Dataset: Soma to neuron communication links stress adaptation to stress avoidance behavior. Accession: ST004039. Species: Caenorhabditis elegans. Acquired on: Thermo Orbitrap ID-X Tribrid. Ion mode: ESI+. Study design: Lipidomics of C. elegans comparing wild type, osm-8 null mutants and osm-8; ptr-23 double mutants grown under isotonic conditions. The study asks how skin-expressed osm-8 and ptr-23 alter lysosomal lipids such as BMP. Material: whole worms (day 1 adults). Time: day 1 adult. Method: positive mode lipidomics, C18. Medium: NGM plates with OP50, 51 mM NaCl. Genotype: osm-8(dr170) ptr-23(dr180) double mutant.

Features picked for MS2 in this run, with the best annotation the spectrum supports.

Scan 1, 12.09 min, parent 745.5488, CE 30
81.070 120 C6H9+
83.086 55 C6H11+
86.097 62 C5H12N+
95.085 96 C7H11+
97.101 33
109.101 55 C8H13+
110.104 36
135.117 40
149.133 44
170.057 77 C4H13NO4P+
184.052 48
184.073 999 C5H15NO4P+
575.501 139 C37H67O4+
576.510 335 C33H71NO4P+
602.524 161 C39H70O4+•
603.523 211
604.528 437 C38H70NO4+
Result: The ion is C40H78N2O8P+. Another ion of the same compound would help confirm this. (p = 0.98)

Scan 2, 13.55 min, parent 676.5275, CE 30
85.101 327 C6H13+
184.073 264 C5H15NO4P+
260.742 255
535.506 999 C35H67O3+
Result: The ion is C37H75NO7P+. Class: Glycerophospholipids. (p = 0.97)

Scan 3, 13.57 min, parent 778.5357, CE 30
96.081 96 C6H10N+
120.966 636
131.974 103
164.008 999 C2H8NNaO4P+
184.073 126
339.290 946 C22H38NNa+•
615.533 554 C40H71O4+
637.517 936
638.527 103 C38H73NO4P+
735.494 211 C40H73NaO8P+ (C2H5N lost)
778.531 100 C42H78NNaO8P+ (precursor)
Result: The ion is C42H78NNaO8P+. Class: Glycerophospholipids. (p = 0.94)

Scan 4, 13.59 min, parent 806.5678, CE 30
110.065 241
184.074 999
343.194 278
499.358 250
533.395 250 C29H58O6P+
643.591 251
Result: The ion is C44H82NNaO8P+. Another ion of the same compound would help confirm this. (p = 0.97)

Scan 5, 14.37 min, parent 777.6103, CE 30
86.096 38
125.000 21
184.073 999 C5H15NO4P+
185.077 253
186.078 102
Result: The ion is C42H86N2O8P+. Another ion of the same compound would help confirm this. (p = 0.93)
